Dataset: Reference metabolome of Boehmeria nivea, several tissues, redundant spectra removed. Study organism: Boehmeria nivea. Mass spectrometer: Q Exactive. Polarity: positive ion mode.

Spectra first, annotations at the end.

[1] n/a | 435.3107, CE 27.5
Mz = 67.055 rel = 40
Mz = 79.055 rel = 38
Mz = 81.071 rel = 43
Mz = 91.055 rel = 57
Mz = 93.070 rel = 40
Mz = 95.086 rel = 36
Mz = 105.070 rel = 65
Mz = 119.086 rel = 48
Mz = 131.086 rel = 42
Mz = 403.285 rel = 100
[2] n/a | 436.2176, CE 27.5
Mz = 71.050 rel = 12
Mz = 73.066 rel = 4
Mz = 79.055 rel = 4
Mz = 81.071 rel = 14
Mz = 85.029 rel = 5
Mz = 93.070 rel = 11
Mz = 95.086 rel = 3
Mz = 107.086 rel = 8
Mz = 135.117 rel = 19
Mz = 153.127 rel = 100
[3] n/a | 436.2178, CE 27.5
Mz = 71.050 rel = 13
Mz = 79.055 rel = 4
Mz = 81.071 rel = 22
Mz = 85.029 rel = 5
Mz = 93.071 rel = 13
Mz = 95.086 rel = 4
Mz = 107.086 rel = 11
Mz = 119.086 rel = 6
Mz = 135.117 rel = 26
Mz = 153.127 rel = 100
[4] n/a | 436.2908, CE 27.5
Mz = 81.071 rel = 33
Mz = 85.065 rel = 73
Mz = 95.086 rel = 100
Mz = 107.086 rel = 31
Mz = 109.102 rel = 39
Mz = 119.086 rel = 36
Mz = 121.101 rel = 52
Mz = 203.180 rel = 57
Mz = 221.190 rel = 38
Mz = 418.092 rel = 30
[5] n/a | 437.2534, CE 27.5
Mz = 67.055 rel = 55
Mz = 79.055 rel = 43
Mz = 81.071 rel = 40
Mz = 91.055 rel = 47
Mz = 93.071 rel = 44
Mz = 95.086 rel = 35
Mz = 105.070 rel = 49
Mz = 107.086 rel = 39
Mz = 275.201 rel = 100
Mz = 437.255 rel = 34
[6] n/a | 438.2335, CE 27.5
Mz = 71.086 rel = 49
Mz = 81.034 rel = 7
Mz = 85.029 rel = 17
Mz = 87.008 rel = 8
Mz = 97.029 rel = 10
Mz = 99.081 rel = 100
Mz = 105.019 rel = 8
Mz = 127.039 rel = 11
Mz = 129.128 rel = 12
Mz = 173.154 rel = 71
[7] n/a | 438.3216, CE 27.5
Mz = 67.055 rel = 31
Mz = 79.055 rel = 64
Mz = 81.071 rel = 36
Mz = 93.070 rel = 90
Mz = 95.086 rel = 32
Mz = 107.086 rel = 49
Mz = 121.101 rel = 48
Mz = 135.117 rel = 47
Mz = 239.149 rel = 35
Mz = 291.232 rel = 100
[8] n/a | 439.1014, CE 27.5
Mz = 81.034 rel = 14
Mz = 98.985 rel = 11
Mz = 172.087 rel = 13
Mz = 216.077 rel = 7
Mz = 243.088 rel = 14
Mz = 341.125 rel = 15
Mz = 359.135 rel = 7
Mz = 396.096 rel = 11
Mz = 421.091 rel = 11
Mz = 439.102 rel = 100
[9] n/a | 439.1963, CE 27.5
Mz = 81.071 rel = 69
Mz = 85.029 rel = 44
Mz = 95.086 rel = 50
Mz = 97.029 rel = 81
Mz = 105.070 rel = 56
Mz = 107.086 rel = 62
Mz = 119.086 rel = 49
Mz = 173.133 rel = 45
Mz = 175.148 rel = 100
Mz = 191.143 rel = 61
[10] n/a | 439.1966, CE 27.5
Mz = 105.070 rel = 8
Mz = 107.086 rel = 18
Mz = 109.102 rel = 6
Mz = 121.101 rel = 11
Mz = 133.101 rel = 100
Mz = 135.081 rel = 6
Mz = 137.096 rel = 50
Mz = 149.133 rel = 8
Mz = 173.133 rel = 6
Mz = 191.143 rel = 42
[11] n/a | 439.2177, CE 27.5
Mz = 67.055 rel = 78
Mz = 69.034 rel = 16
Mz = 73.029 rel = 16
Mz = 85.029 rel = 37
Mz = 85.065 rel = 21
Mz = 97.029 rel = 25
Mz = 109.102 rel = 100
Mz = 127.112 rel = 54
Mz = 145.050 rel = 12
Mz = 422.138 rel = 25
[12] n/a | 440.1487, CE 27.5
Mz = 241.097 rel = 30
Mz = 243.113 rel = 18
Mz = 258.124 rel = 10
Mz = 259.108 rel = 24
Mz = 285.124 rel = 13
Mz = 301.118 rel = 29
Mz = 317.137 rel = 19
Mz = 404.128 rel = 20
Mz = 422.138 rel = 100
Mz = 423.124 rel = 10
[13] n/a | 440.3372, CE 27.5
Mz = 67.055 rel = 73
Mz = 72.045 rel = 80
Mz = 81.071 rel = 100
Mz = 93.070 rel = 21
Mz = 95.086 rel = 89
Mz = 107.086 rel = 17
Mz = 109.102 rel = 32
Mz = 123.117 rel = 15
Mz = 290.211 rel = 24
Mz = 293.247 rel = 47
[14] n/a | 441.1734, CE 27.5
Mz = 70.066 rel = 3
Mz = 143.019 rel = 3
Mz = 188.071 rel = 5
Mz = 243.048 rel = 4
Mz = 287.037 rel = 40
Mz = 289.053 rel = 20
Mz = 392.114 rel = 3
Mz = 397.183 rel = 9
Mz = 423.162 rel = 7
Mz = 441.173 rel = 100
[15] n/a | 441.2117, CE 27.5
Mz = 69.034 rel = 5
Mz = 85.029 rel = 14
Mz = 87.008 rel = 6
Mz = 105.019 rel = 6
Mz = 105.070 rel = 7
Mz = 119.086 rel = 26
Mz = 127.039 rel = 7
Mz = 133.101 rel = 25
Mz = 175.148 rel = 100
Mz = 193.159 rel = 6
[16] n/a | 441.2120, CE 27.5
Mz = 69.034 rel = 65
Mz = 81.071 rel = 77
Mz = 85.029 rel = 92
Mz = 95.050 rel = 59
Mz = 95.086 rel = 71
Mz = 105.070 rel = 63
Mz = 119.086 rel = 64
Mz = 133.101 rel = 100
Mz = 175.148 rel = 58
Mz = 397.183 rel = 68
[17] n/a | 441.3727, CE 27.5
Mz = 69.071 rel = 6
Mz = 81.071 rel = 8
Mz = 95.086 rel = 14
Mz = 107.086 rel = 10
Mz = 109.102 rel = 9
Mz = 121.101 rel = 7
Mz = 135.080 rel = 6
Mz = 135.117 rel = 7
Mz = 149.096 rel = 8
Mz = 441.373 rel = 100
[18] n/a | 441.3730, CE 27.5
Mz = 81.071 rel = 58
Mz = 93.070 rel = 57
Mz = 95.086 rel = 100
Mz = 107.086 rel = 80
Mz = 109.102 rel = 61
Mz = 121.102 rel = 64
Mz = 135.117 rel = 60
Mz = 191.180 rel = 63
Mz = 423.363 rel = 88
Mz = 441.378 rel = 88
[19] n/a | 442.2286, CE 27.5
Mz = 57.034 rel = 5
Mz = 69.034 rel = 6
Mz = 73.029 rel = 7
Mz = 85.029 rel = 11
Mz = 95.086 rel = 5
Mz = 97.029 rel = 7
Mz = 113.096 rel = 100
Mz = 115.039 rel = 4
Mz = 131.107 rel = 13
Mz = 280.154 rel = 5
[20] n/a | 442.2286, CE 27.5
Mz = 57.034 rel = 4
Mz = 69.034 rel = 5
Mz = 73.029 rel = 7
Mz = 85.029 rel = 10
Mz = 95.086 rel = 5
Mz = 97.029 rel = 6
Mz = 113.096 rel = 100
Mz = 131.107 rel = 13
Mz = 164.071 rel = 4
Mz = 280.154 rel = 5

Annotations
1 (435.3107): Best ion formula, uncertain: C26H43O5+.
Assigned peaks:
m/z 67.055 C5H7+
m/z 79.055 C6H7+
m/z 81.071 C6H9+
m/z 91.055 C7H7+
m/z 93.070 C7H9+
m/z 95.086 C7H11+
m/z 105.070 C8H9+
m/z 119.086 C9H11+
m/z 131.086 C10H11+
m/z 403.285 C25H39O4+ loss of CH4O
2 (436.2176): Ion C19H34NO10+, likely [M+NH4]+ of C19H30O10; structure open.
Assigned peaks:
m/z 71.050 C4H7O+
m/z 81.071 C6H9+
m/z 85.029 C4H5O2+
m/z 93.070 C7H9+
m/z 107.086 C8H11+
m/z 135.117 C10H15+
m/z 153.127 C10H17O+
3 (436.2178): Ion C19H34NO10+, likely [M+NH4]+ of C19H30O10; structure open.
Assigned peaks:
m/z 71.050 C4H7O+
m/z 79.055 C6H7+
m/z 81.071 C6H9+
m/z 85.029 C4H5O2+
m/z 93.071 C7H9+
m/z 95.086 C7H11+
m/z 107.086 C8H11+
m/z 119.086 C9H11+
m/z 135.117 C10H15+
m/z 153.127 C10H17O+
4 (436.2908): Ion C21H42NO8+, likely [M+NH4]+ of C21H38O8; structure open.
Assigned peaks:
m/z 81.071 C6H9+
m/z 85.065 C5H9O+
m/z 95.086 C7H11+
m/z 107.086 C8H11+
m/z 109.102 C8H13+
m/z 119.086 C9H11+
m/z 121.101 C9H13+
m/z 203.180 C15H23+
m/z 221.190 C15H25O+
5 (437.2534): The ion is C24H37O7+.
Assigned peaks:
m/z 67.055 C5H7+
m/z 79.055 C6H7+
m/z 81.071 C6H9+
m/z 91.055 C7H7+
m/z 93.071 C7H9+
m/z 95.086 C7H11+
m/z 105.070 C8H9+
m/z 107.086 C8H11+
m/z 275.201 C18H27O2+
m/z 437.255 C24H37O7+ (precursor)
6 (438.2335): Ion C19H36NO10+, likely [M+NH4]+ of C19H32O10; structure open.
Assigned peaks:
m/z 71.086 C5H11+
m/z 81.034 C5H5O+
m/z 85.029 C4H5O2+
m/z 87.008 C3H3O3+
m/z 97.029 C5H5O2+
m/z 99.081 C6H11O+
m/z 105.019 C3H5O4+
m/z 127.039 C6H7O3+
m/z 129.128 C8H17O+
m/z 173.154 C10H21O2+
7 (438.3216): The ion is C25H44NO5+.
Assigned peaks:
m/z 67.055 C5H7+
m/z 79.055 C6H7+
m/z 81.071 C6H9+
m/z 93.070 C7H9+
m/z 95.086 C7H11+
m/z 107.086 C8H11+
m/z 121.101 C9H13+
m/z 135.117 C10H15+
m/z 291.232 C19H31O2+
8 (439.1014): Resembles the [M+H]+ spectrum of flavin mononucleotide (Cc1cc2nc3c(=O)[nH]c(=O)nc-3n(CC(O)C(O)C(O)COP(=O)(O)O)c2cc1C, m/z 457.1119); the precursor differs by -H2O. Ion formula C17H20N4O8P+. The formula is firmer than the structure.
Assigned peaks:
m/z 81.034 C5H5O+
m/z 98.985 H4O4P+
m/z 172.087 C10H10N3+
m/z 216.077 C11H10N3O2+
m/z 341.125 C17H17N4O4+ loss of H3PO4
m/z 359.135 C17H19N4O5+ loss of HPO3
m/z 439.102 C17H20N4O8P+ (precursor)
9 (439.1963): The ion is C22H31O9+.
Assigned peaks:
m/z 81.071 C6H9+
m/z 85.029 C4H5O2+
m/z 95.086 C7H11+
m/z 97.029 C5H5O2+
m/z 105.070 C8H9+
m/z 107.086 C8H11+
m/z 119.086 C9H11+
m/z 173.133 C13H17+
m/z 175.148 C13H19+
m/z 191.143 C13H19O+
10 (439.1966): The ion is C22H31O9+.
Assigned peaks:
m/z 105.070 C8H9+
m/z 107.086 C8H11+
m/z 109.102 C8H13+
m/z 121.101 C9H13+
m/z 133.101 C10H13+
m/z 135.081 C9H11O+
m/z 137.096 C9H13O+
m/z 149.133 C11H17+
m/z 173.133 C13H17+
m/z 191.143 C13H19O+
11 (439.2177): The ion is C19H35O11+.
Assigned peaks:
m/z 67.055 C5H7+
m/z 69.034 C4H5O+
m/z 73.029 C3H5O2+
m/z 85.029 C4H5O2+
m/z 85.065 C5H9O+
m/z 97.029 C5H5O2+
m/z 109.102 C8H13+
m/z 127.112 C8H15O+
m/z 145.050 C6H9O4+
12 (440.1487): Ion C19H26N3O7S+, likely [M+H]+ of C19H25N3O7S; structure open.
Assigned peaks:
m/z 241.097 C14H13N2O2+
m/z 243.113 C14H15N2O2+
m/z 258.124 C14H16N3O2+
m/z 259.108 C14H15N2O3+
m/z 285.124 C16H17N2O3+
m/z 317.137 C16H19N3O4+•
m/z 404.128 C19H22N3O5S+ loss of 2 H2O
m/z 422.138 C19H24N3O6S+ loss of H2O
m/z 423.124 C19H23N2O7S+ loss of NH3
13 (440.3372): The ion is C25H46NO5+.
Assigned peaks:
m/z 67.055 C5H7+
m/z 72.045 C3H6NO+
m/z 81.071 C6H9+
m/z 93.070 C7H9+
m/z 95.086 C7H11+
m/z 107.086 C8H11+
m/z 109.102 C8H13+
m/z 123.117 C9H15+
14 (441.1734): Ion C19H30NaO10+, likely [M+Na]+ of C19H30O10; structure open.
Assigned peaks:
m/z 143.019 C2H7O7+
m/z 243.048 C8H12NaO7+
m/z 287.037 C9H12NaO9+
m/z 289.053 C9H14NaO9+
m/z 441.173 C19H30NaO10+ (precursor)
15 (441.2117): The ion is C22H33O9+.
Assigned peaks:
m/z 69.034 C4H5O+
m/z 85.029 C4H5O2+
m/z 87.008 C3H3O3+
m/z 105.019 C3H5O4+
m/z 105.070 C8H9+
m/z 119.086 C9H11+
m/z 127.039 C6H7O3+
m/z 133.101 C10H13+
m/z 175.148 C13H19+
m/z 193.159 C13H21O+
16 (441.2120): Best ion formula, uncertain: C22H33O9+.
Assigned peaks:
m/z 69.034 C4H5O+
m/z 81.071 C6H9+
m/z 85.029 C4H5O2+
m/z 95.050 C6H7O+
m/z 95.086 C7H11+
m/z 105.070 C8H9+
m/z 119.086 C9H11+
m/z 133.101 C10H13+
m/z 175.148 C13H19+
17 (441.3727): Ion C30H49O2+, likely [M+H]+ of C30H48O2; structure open. Class: Prenol lipids.
Ranked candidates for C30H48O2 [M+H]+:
allobetulone, CC1(C)CCC23CCC4(C)C(CCC5C6(C)CCC(=O)C(C)(C)C6CCC54C)C2C1OC3, p=8%
Canophyllal, CC1C(=O)CCC2C1(C)CCC1C2(C)CCC2(C)C3CC(C)(C)CCC3(C=O)CCC12C, p=6%
other, p=86%
Assigned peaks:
m/z 69.071 C5H9+
m/z 81.071 C6H9+
m/z 95.086 C7H11+
m/z 107.086 C8H11+
m/z 109.102 C8H13+
m/z 121.101 C9H13+
m/z 135.080 C9H11O+
m/z 135.117 C10H15+
m/z 149.096 C10H13O+
m/z 441.373 C30H49O2+ (precursor)
18 (441.3730): [M+H-2H2O]+ of Protopanaxatriol (C30H52O4); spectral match. CC(C)=CCCC(C)(O)C1CCC2(C)C1C(O)CC1C3(C)CCC(O)C(C)(C)C3C(O)CC12C.
Assigned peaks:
m/z 81.071 C6H9+
m/z 93.070 C7H9+
m/z 95.086 C7H11+
m/z 107.086 C8H11+
m/z 109.102 C8H13+
m/z 121.102 C9H13+
m/z 135.117 C10H15+
m/z 191.180 C14H23+
m/z 423.363 C30H47O+ loss of H2O
m/z 441.378 C30H49O2+ (precursor)
19 (442.2286): Ion C18H36NO11+, likely [M+NH4]+ of C18H32O11; structure open.
Ranked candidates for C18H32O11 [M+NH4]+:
CCC(=O)CCC(C)OC1OC(COC2OCC(O)C(O)C2O)C(O)C(O)C1O (in silico), p=12%
other, p=88%
Assigned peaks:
m/z 57.034 C3H5O+
m/z 69.034 C4H5O+
m/z 73.029 C3H5O2+
m/z 85.029 C4H5O2+
m/z 95.086 C7H11+
m/z 97.029 C5H5O2+
m/z 113.096 C7H13O+
m/z 131.107 C7H15O2+
20 (442.2286): Ion C18H36NO11+, likely [M+NH4]+ of C18H32O11; structure open.
Ranked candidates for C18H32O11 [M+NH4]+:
CCC(=O)CCC(C)OC1OC(COC2OCC(O)C(O)C2O)C(O)C(O)C1O (in silico), p=12%
other, p=88%
Assigned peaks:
m/z 57.034 C3H5O+
m/z 69.034 C4H5O+
m/z 73.029 C3H5O2+
m/z 85.029 C4H5O2+
m/z 95.086 C7H11+
m/z 97.029 C5H5O2+
m/z 113.096 C7H13O+
m/z 131.107 C7H15O2+
m/z 280.154 C15H22NO4+
